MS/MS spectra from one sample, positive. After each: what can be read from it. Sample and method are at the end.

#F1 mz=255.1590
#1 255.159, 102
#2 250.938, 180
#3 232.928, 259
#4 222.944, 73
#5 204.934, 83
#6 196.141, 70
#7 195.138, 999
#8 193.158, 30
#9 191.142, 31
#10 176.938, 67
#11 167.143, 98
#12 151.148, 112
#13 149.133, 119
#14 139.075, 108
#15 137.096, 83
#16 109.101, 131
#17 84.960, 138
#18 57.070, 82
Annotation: Likely formula C14H22O4 ([M+H]+, ion C14H23O4+). Confidence 0.90. Retention 285 s.
Peaks:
57.070 = C4H9+ loss of C10H14O4
109.101 = C8H13+ loss of C6H10O4
137.096 = C9H13O+ loss of C5H10O3
139.075 = C8H11O2+ loss of C6H12O2
149.133 = C11H17+ loss of C3H6O4
151.148 = C11H19+ loss of C3H4O4
167.143 = C11H19O+ loss of C3H4O3
195.138 = C12H19O2+ loss of C2H4O2
255.159 = C14H23O4+ (precursor)

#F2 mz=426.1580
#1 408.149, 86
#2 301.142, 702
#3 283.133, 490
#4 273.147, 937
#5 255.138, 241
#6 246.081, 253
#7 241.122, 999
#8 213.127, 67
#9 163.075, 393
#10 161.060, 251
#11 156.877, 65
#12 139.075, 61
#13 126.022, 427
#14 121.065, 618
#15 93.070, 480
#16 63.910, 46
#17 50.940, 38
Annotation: Composition C20H28NO7S+; not identified further. Confidence 0.98. Retention 190 s.
Peaks:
93.070 = C7H9+
121.065 = C8H9O+
126.022 = C2H8NO3S+
139.075 = C8H11O2+
161.060 = C10H9O2+
163.075 = C10H11O2+
213.127 = C15H17O+
241.122 = C16H17O2+ loss of C4H11NO5S
246.081 = C10H16NO4S+ loss of C10H12O3
255.138 = C17H19O2+ loss of C3H9NO5S
273.147 = C17H21O3+ loss of C3H7NO4S
283.133 = C18H19O3+ loss of C2H9NO4S
408.149 = C20H26NO6S+ loss of H2O

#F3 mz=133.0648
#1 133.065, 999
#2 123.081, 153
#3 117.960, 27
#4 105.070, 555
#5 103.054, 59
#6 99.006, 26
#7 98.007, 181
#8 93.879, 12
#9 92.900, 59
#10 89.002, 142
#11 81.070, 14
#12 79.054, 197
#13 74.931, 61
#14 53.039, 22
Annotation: Composition C9H9O+; not identified further. Confidence 1.00. Retention 380 s.
Peaks:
79.054 = C6H7+ loss of C3H2O
103.054 = C8H7+ loss of CH2O
105.070 = C8H9+ loss of CO
133.065 = C9H9O+ (precursor)

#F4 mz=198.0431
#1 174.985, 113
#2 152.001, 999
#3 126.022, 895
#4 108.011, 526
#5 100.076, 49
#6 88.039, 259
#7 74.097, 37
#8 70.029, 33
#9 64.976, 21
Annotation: Likely formula C5H11NO5S ([M+H]+, ion C5H12NO5S+). Likely class: Organic sulfonic acids and derivatives. Confidence 0.98. Retention 23 s.
Possible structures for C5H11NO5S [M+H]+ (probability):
CCOC(=O)NCCS(=O)(=O)O (in silico): 17%
other: 83%
Peaks:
88.039 = C3H6NO2+ loss of C2H6O3S
100.076 = C5H10NO+ loss of H2O4S
108.011 = C2H6NO2S+ loss of C3H6O3
126.022 = C2H8NO3S+ loss of C3H4O2
152.001 = C3H6NO4S+ loss of C2H6O

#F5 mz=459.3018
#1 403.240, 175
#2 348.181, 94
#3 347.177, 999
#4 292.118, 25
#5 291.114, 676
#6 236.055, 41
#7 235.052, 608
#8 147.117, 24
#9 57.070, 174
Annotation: Likely formula C28H43O3P ([M+H]+, ion C28H44O3P+). Likely class: Benzene and substituted derivatives. Confidence 0.91. Retention 546 s.
Possible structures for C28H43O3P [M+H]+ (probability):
bis(2,4-ditert-butylphenyl) hydrogen phosphite, CC(C)(C)c1ccc(OP(O)Oc2ccc(C(C)(C)C)cc2C(C)(C)C)c(C(C)(C)C)c1: 49%
bis(3,5-ditert-butylphenyl) hydrogen phosphite, CC(C)(C)c1cc(OP(O)Oc2cc(C(C)(C)C)cc(C(C)(C)C)c2)cc(C(C)(C)C)c1: 3%
bis(3,4-ditert-butylphenyl) hydrogen phosphite, CC(C)(C)c1ccc(OP(O)Oc2ccc(C(C)(C)C)c(C(C)(C)C)c2)cc1C(C)(C)C: 3%
other: 45%
Peaks:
57.070 = C4H9+
235.052 = C12H12O3P+
291.114 = C16H20O3P+ loss of C12H24
347.177 = C20H28O3P+ loss of C8H16
403.240 = C24H36O3P+ loss of C4H8

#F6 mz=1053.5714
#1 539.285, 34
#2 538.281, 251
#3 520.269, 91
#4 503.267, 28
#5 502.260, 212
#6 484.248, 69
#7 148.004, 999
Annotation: Composition C52H90N2NaO14S2+; not identified further. Likely class: Steroids and steroid derivatives. Confidence 1.00. Retention 225 s.
Possible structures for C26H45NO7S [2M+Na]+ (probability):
taurohyocholic acid, CC(CCC(=O)NCCS(=O)(=O)O)C1CCC2C3C(O)C(O)C4CC(O)CCC4(C)C3CCC12C: 13%
Taurocholic acid, CC(CCC(=O)NCCS(=O)(=O)O)C1CCC2C3C(O)CC4CC(O)CCC4(C)C3CC(O)C12C: 7%
other: 80%

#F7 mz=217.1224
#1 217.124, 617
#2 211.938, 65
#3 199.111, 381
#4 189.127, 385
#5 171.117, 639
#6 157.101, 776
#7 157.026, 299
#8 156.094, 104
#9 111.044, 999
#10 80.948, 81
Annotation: Composition C14H17O2+; not identified further. Confidence 1.00. Retention 299 s.
Peaks:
111.044 = C6H7O2+ loss of C8H10
156.094 = C12H12+•
157.101 = C12H13+ loss of C2H4O2
171.117 = C13H15+ loss of CH2O2
189.127 = C13H17O+ loss of CO
199.111 = C14H15O+ loss of H2O
217.124 = C14H17O2+ (precursor)

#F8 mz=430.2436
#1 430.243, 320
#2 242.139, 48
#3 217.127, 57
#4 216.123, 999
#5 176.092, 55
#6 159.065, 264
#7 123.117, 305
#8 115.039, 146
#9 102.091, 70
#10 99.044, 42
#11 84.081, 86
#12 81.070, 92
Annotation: Composition C21H36NO8+; not identified further. Likely class: Carboxylic acids and derivatives. Confidence 0.99. Retention 186 s.
Peaks:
81.070 = C6H9+
84.081 = C5H10N+
99.044 = C5H7O2+
102.091 = C5H12NO+
115.039 = C5H7O3+
123.117 = C9H15+
159.065 = C7H11O4+
176.092 = C7H14NO4+
216.123 = C10H18NO4+
242.139 = C12H20NO4+ loss of C9H16O4
430.243 = C21H36NO8+ (precursor)

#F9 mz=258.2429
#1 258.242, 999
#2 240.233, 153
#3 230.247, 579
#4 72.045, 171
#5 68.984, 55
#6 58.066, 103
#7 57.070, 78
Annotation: Composition C15H32NO2+; not identified further. Confidence 0.99. Retention 379 s.
Peaks:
57.070 = C4H9+
58.066 = C3H8N+
72.045 = C3H6NO+ loss of C12H26O
230.247 = C14H32NO+ loss of CO
240.233 = C15H30NO+ loss of H2O
258.242 = C15H32NO2+ (precursor)

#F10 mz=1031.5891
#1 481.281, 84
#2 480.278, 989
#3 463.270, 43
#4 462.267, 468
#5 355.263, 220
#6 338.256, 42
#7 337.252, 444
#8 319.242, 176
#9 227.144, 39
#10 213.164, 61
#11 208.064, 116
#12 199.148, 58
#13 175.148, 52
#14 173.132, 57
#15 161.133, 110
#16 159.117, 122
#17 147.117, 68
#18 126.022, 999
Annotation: Composition C52H91N2O14S2+; not identified further. Likely class: Steroids and steroid derivatives. Confidence 1.00. Retention 225 s.
Possible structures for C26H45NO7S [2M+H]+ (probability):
taurohyocholic acid, CC(CCC(=O)NCCS(=O)(=O)O)C1CCC2C3C(O)C(O)C4CC(O)CCC4(C)C3CCC12C: 30%
other: 70%
Peaks:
126.022 = C2H8NO3S+
147.117 = C11H15+
159.117 = C12H15+
161.133 = C12H17+
173.132 = C13H17+
175.148 = C13H19+
199.148 = C15H19+
208.064 = C7H14NO4S+
213.164 = C16H21+
355.263 = C24H35O2+
462.267 = C26H40NO4S+
480.278 = C26H42NO5S+

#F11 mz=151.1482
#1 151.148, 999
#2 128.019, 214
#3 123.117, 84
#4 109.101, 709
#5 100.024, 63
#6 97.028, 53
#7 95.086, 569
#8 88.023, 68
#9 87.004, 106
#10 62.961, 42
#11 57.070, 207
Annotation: Composition C11H19+; not identified further. Confidence 1.00. Retention 286 s.
Peaks:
57.070 = C4H9+ loss of C7H10
95.086 = C7H11+ loss of C4H8
109.101 = C8H13+ loss of C3H6
123.117 = C9H15+ loss of C2H4
151.148 = C11H19+ (precursor)

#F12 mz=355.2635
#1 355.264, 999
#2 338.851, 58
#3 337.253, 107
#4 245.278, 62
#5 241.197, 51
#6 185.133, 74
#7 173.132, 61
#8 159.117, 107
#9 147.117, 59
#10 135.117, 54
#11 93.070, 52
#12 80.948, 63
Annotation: Composition C24H35O2+; not identified further. Confidence 0.91. Retention 276 s.
Possible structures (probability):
C=CC=C(C)C1CCC2C3CC(=O)C4CC(=O)CCC4(C)C3CCC12C as [M+H]+: 14%
C=C1CCCOC12CCC1C3CCC4=CC(=O)CCC4C3CCC12CC as [M+H]+: 5%
CC1(C2CCC3C4CC=C5CC(O)CCC5(C)C4CCC32C)CCC(=O)O1 as [M+H-H2O]+: 5%
other: 76%
Peaks:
93.070 = C7H9+
135.117 = C10H15+
147.117 = C11H15+
159.117 = C12H15+ loss of C12H20O2
173.132 = C13H17+ loss of C11H18O2
185.133 = C14H17+ loss of C10H18O2
337.253 = C24H33O+ loss of H2O
355.264 = C24H35O2+ (precursor)

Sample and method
Acquired on: Q Exactive
Run type: standard
Method: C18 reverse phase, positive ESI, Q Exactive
Data set: ONR Primary Bile acids
